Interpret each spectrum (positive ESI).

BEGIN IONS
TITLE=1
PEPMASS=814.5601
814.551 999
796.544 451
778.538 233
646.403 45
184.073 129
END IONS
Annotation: Not annotated. Observed at 206 s.

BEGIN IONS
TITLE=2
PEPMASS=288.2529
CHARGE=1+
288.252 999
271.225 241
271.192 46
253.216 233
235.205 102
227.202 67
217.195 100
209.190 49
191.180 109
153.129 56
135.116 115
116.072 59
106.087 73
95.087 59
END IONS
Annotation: Main product ions: 271.225 C16H31O3+, 253.216 C16H29O2+, 191.180 C14H23+, 135.116 C10H15+. The ion is C16H34NO3+. Observed at 52 s.

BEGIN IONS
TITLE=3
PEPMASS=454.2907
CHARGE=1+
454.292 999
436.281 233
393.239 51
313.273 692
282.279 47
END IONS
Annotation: Peaks explained: 436.281 C21H43NO6P+, 313.273 C19H37O3+. Level 3: LPE 16:0 | C21H44NO7P | [M+H]+. The spectrum gives chain length, not branching or attachment site. Observed at 98 s.

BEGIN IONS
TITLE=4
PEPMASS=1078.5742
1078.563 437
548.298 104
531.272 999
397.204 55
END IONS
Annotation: Unknown. Observed at 156 s.

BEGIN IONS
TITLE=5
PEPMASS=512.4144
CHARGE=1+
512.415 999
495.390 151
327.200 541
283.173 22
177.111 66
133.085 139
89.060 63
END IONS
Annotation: Fragment formulas: 495.390 C26H55O8+, 327.200 C14H31O8+, 133.085 C6H13O3+, 89.060 C4H9O2+. Ion C26H58NO8+, likely [M+NH4]+ of C26H54O8; structure open. Class: Organooxygen compounds. Observed at 94 s.
Possible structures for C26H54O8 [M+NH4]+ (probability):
  Dodecylheptaglycol, CCCCCCCCCCCCOCCOCCOCCOCCOCCOCCOCCO (18%)
  CCCCCCCCCCC(C)OCCOCCOCCOCCOCCOCCOCCO (in silico) (7%)
  CCCCCCCC(CCCC)OCCOCCOCCOCCOCCOCCOCCO (6%)
  something else (69%)

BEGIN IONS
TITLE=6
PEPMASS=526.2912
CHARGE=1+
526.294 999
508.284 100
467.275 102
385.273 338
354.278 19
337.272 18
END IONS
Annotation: Assigned ions: 508.284 C27H43NO6P+, 337.272 C21H37O3+. [M+H]+ of LPE 22:6, C27H44NO7P (rule-based lipid annotation). Double-bond position and branching are not determined. Observed at 74 s.

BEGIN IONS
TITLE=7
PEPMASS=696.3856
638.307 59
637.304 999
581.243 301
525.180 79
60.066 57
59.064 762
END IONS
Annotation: No annotation. Observed at 156 s.

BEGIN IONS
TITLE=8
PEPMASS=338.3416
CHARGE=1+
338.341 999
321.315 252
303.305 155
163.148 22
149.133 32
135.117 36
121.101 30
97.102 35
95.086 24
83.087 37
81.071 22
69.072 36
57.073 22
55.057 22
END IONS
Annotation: Assigned ions: 321.315 C22H41O+, 303.305 C22H39+, 135.117 C10H15+. The ion is C22H44NO+. Class: Fatty Acyls. Observed at 266 s.

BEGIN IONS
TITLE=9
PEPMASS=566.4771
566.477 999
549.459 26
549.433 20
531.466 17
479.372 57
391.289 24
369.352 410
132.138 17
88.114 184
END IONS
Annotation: Not annotated. Observed at 249 s.

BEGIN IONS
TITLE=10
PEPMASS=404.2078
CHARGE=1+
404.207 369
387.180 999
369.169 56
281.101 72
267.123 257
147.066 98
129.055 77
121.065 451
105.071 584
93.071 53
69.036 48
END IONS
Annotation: Fragments: 387.180 C22H27O6+, 105.071 C8H9+. Ion C22H30NO6+, likely [M+NH4]+ of C22H26O6; structure open. Observed at 28 s.
Possible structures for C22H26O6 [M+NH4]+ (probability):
  Cc1ccc(C2OC3COC(c4ccc(C)cc4)OC3C(C(O)CO)O2)cc1 (47%)
  Cc1cccc(C2OC3COC(c4cccc(C)c4)OC3C(C(O)CO)O2)c1 (6%)
  Cc1ccccc1C1OC2COC(c3ccccc3C)OC2C(C(O)CO)O1 (5%)
  Cc1ccc(C2OCC(C3OC(c4ccc(C)cc4)OC3C(O)CO)O2)cc1 (4%)
  something else (38%)

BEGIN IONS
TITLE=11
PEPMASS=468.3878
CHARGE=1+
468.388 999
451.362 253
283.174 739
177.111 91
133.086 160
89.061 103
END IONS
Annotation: Fragment formulas: 451.362 C24H51O7+, 283.174 C12H27O7+. Ion C24H54NO7+, likely [M+NH4]+ of C24H50O7; structure open. Class: Organooxygen compounds. Observed at 96 s.
Possible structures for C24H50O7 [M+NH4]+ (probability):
  Hexaethylene glycol monododecyl ether, CCCCCCCCCCCCOCCOCCOCCOCCOCCOCCO (45%)
  CCCCCCCCCCC(C)OCCOCCOCCOCCOCCOCCO (in silico) (4%)
  CCCCCCCC(CCCC)OCCOCCOCCOCCOCCOCCO (3%)
  something else (48%)

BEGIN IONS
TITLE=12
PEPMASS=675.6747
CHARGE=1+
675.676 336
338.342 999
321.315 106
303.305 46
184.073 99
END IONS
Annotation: The ion is C44H87N2O2+. Class: Fatty Acyls. Observed at 267 s.

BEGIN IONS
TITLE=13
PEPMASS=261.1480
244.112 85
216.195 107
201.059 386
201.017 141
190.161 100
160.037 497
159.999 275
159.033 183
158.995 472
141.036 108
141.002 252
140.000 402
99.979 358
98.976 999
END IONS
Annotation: Unknown. Observed at 221 s.

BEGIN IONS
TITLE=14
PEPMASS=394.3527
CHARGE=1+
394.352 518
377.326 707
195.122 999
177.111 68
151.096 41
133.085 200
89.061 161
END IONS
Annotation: Fragment formulas: 377.326 C21H45O5+, 195.122 C8H19O5+, 151.096 C6H15O4+. Ion C21H48NO5+, likely [M+NH4]+ of C21H44O5; structure open. Class: Organooxygen compounds. Observed at 126 s.
Possible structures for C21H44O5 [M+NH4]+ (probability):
  2-[2-[2-(2-tridecoxyethoxy)ethoxy]ethoxy]ethanol, CCCCCCCCCCCCCOCCOCCOCCOCCO (26%)
  2-[2-[2-[2-(11-methyldodecoxy)ethoxy]ethoxy]ethoxy]ethanol, CC(C)CCCCCCCCCCOCCOCCOCCOCCO (3%)
  something else (71%)

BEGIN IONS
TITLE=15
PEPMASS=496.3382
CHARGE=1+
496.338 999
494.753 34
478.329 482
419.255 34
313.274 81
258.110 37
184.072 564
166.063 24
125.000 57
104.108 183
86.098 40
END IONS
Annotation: Lipid: LPC 16:0 (C24H50NO7P, [M+H]+). Branching and the place of the chain on the backbone are not determined. Observed at 102 s.

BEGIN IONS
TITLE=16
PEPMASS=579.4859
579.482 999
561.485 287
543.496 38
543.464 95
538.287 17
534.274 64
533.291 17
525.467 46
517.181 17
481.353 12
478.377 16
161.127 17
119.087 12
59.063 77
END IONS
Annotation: No confident match or formula. Observed at 177 s.

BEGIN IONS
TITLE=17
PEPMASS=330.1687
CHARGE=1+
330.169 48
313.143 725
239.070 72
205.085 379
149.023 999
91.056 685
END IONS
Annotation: [M+NH4]+ of C19H20O4: Benzyl butyl phthalate, CCCCOC(=O)c1ccccc1C(=O)OCc1ccccc1, or an isomer much like it. Class: Benzene and substituted derivatives. Observed at 66 s.
Possible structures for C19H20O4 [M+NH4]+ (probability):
  Benzyl butyl phthalate, CCCCOC(=O)c1ccccc1C(=O)OCc1ccccc1 (99%)
  something else (1%)

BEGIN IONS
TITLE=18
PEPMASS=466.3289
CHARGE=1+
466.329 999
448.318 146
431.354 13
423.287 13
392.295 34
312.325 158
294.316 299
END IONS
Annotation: Fragments: 448.318 C23H47NO5P+, 392.295 C20H43NO4P+, 312.325 C20H42NO+, 294.316 C20H40N+. Ion C23H49NO6P+, likely [M+H]+ of C23H48NO6P; structure open. Class: Glycerophospholipids. Observed at 171 s.

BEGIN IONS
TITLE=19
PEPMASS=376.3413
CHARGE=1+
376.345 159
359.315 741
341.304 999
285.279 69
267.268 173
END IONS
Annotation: Fragments: 359.315 C21H43O4+, 341.304 C21H41O3+, 285.279 C18H37O2+, 267.268 C18H35O+. Ion C21H46NO4+, likely [M+NH4]+ of C21H42O4; structure open. Class: Glycerolipids. Observed at 222 s.

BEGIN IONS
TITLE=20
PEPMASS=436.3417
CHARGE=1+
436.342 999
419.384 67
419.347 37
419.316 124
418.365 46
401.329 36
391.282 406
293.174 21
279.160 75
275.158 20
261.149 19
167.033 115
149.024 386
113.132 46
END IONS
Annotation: Fragment formulas: 419.316 C26H43O4+, 391.282 C24H39O4+, 167.033 C8H7O4+, 149.024 C8H5O3+. Ion C26H46NO4+, likely [M+NH4]+ of C26H42O4; structure open. Class: Benzene and substituted derivatives. Observed at 199 s.

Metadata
Study design: Glioblastoma stem-like cells (GSC 8-11) were transduced with lentiviral shRNA against ACADM (two hairpins) or a scrambled control to see how lipid levels change when ACADM is knocked down. Each sample was split into four replicates for lipidomics.
Run details: run type: pooled QC
Title: Metabolomics Workbench ST000819 - GNPS - Looking for changes in lipid levels with knock out of ACADM (shACADM) (part II)
Repository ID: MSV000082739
